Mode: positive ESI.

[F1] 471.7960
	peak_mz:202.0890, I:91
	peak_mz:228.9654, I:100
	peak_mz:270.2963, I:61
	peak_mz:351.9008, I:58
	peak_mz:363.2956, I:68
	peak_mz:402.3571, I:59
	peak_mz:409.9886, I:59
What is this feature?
Not annotated. Elutes at 1340 s. CE 23.

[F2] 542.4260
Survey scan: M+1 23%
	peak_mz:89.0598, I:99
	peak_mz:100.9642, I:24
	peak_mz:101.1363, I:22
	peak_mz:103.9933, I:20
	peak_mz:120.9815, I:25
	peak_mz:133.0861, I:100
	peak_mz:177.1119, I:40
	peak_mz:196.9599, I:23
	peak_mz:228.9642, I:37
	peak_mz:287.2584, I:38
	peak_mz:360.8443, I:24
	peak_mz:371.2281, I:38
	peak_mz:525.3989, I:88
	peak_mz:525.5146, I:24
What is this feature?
Likely formula C27H56O9 ([M+NH4]+, ion C27H60NO9+). Likely class: Organooxygen compounds. (p = 0.94). Elutes at 1598 s. CE 23.
Structure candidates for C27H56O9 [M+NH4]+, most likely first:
  CCCCCCCCCCCOCCOCCOCCOCCOCCOCCOCCOCCO, p=0.30
  something else, p=0.70
Annotated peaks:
  525.3989 C27H57O9+ loss of NH3
  371.2281 C16H35O9+
  287.2584 C17H35O3+
  177.1119 C8H17O4+
  133.0861 C6H13O3+
  89.0598 C4H9O2+

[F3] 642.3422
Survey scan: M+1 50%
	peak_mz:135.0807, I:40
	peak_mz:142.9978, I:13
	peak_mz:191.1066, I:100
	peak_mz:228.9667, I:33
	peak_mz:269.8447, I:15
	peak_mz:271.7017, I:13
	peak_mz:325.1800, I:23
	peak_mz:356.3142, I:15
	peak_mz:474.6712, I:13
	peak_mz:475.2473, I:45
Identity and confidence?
Likely formula C39H44O7 ([M+NH4]+, ion C39H48NO7+). Likely class: Benzene and substituted derivatives. (p = 0.94). Elutes at 1601 s. CE 23.
Structure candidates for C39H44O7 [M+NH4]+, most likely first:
  CC(C)(c1ccc(OCC(O)COc2ccc(C(C)(C)c3ccc(OCC4CO4)cc3)cc2)cc1)c1ccc(OCC2CO2)cc1, p=0.46
  something else, p=0.54
Annotated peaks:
  475.2473 C30H35O5+
  325.1800 C21H25O3+
  191.1066 C12H15O2+
  142.9978 C5H3O5+
  135.0807 C9H11O+

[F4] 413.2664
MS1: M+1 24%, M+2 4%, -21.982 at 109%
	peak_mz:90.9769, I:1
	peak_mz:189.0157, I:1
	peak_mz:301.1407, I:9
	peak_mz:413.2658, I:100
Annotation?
Composition C24H38NaO4+; not identified further. Likely class: Benzene and substituted derivatives. (p = 0.93). Elutes at 1315 s. CE 23.
Structure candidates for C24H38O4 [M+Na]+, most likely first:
  Dioctyl Phthalate, CCCCCCCCOC(=O)c1ccccc1C(=O)OCCCCCCCC, p=0.30
  Diisooctyl phthalate, CC(C)CCCCCOC(=O)c1ccccc1C(=O)OCCCCCC(C)C, p=0.18
  CCCCCCC(C)OC(=O)c1ccccc1C(=O)OC(C)CCCCCC, p=0.05
  something else, p=0.47
Annotated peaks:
  413.2658 C24H38NaO4+ (precursor)
  301.1407 C16H22NaO4+
  189.0157 C8H6NaO4+

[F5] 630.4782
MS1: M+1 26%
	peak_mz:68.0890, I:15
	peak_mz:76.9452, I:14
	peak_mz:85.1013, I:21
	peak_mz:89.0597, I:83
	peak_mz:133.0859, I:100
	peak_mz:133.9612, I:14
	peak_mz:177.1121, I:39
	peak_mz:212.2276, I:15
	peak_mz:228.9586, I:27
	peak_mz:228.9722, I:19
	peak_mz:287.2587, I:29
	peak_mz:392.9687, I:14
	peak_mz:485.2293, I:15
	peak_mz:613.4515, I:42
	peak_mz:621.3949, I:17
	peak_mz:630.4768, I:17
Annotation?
Likely formula C31H64O11 ([M+NH4]+, ion C31H68NO11+). Likely class: Organooxygen compounds. (p = 0.92). Elutes at 1598 s. CE 23.
Structure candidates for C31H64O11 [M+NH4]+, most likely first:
  CCCCCCCCCCCOCCOCCOCCOCCOCCOCCOCCOCCOCCOCCO, p=0.51
  something else, p=0.49
Annotated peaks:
  630.4768 C31H68NO11+ (precursor)
  613.4515 C31H65O11+ loss of NH3
  287.2587 C17H35O3+
  177.1121 C8H17O4+
  133.0859 C6H13O3+
  89.0597 C4H9O2+
  85.1013 C6H13+

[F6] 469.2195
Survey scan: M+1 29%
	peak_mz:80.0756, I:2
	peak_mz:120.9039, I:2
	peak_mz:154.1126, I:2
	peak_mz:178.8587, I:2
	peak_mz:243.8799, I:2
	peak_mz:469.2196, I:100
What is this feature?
Unknown. Elutes at 1190 s. CE 23.

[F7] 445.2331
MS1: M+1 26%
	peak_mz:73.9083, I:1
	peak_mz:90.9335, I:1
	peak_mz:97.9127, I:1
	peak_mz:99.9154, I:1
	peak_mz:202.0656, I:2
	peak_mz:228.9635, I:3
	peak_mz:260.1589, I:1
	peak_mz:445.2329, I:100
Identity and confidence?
Unknown. Elutes at 1312 s. CE 23.

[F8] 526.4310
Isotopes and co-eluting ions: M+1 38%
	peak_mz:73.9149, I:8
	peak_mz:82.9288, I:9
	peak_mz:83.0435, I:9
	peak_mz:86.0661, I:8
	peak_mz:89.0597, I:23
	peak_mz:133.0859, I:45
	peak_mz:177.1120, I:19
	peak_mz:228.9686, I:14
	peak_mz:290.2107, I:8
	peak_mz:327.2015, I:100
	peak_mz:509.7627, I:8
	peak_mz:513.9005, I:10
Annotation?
Likely formula C27H56O8 ([M+NH4]+, ion C27H60NO8+). Likely class: Organooxygen compounds. (p = 0.93). Elutes at 1611 s. CE 23.
Structure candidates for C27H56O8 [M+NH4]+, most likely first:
  CCCCCCCCCCCC(C)OCCOCCOCCOCCOCCOCCOCCO (in silico), p=0.07
  CCCCCCCCCCCCCOCCOCCOCCOCCOCCOCCOCCO, p=0.07
  something else, p=0.86
Annotated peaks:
  327.2015 C14H31O8+

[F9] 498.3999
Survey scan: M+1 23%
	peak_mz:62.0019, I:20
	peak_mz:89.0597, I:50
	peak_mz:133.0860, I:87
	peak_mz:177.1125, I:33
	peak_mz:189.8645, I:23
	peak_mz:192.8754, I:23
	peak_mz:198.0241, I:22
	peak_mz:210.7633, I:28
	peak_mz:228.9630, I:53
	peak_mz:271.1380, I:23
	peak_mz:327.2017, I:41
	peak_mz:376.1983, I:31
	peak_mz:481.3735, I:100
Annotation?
Composition C25H56NO8+; not identified further. Likely class: Organooxygen compounds. (p = 0.99). Elutes at 1603 s. CE 23.
Annotated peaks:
  481.3735 C25H53O8+ loss of NH3
  327.2017 C14H31O8+
  271.1380 C10H23O8+
  177.1125 C8H17O4+
  133.0860 C6H13O3+
  89.0597 C4H9O2+

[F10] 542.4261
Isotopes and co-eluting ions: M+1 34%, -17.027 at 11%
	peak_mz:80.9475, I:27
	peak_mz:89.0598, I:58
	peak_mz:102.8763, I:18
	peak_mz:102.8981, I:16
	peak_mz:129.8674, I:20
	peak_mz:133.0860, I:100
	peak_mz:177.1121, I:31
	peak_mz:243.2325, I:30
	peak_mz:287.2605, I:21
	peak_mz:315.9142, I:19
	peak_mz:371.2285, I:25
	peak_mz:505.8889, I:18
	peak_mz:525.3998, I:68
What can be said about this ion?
Composition C27H60NO9+; not identified further. (p = 1.00). Elutes at 1290 s. CE 23.
Annotated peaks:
  525.3998 C27H57O9+ loss of NH3
  371.2285 C16H35O9+
  287.2605 C20H33N+•
  243.2325 C15H31O2+
  177.1121 C8H17O4+
  133.0860 C6H13O3+
  89.0598 C4H9O2+

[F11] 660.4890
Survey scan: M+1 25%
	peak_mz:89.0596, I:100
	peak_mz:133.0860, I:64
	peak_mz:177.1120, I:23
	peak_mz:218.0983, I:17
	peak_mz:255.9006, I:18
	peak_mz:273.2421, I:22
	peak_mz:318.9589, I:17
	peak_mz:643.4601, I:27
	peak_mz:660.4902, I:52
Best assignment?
Likely formula C32H66O12 ([M+NH4]+, ion C32H70NO12+). Likely class: Organooxygen compounds. (p = 0.94). Elutes at 1595 s. CE 23.
Structure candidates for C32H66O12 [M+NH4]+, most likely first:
  CCCCCCCCCCOCCOCCOCCOCCOCCOCCOCCOCCOCCOCCOCCO, p=0.44
  something else, p=0.56
Annotated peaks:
  660.4902 C32H70NO12+ (precursor)
  273.2421 C16H33O3+
  177.1120 C8H17O4+
  133.0860 C6H13O3+
  89.0596 C4H9O2+

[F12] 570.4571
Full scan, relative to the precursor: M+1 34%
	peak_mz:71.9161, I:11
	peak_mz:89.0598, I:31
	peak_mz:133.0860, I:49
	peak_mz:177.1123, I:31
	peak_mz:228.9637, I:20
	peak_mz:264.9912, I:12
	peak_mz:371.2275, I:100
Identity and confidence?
Likely formula C29H60O9 ([M+NH4]+, ion C29H64NO9+). (p = 0.91). Elutes at 1601 s. CE 23.
Structure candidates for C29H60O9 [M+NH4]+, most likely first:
  CCCCCCCCCCCC(C)OCCOCCOCCOCCOCCOCCOCCOCCO, p=0.23
  CCCCCCCCCCCCCOCCOCCOCCOCCOCCOCCOCCOCCO, p=0.06
  CCCCCCC(CCCCCC)OCCOCCOCCOCCOCCOCCOCCOCCO (in silico), p=0.03
  something else, p=0.68
Annotated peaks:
  371.2275 C16H35O9+
  177.1123 C8H17O4+
  133.0860 C6H13O3+
  89.0598 C4H9O2+

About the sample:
Sample origin: Homo sapiens
MS platform: Thermo Orbitrap Exploris 240
Sample metadata: time: 48 hours post infection; strain: HFF-hTERT fibroblasts; material: cultured fibroblast cells; treatment: HCMV infection (TB40/E-GFP); sample source: Primary human fibroblast cells (HFF)
Project: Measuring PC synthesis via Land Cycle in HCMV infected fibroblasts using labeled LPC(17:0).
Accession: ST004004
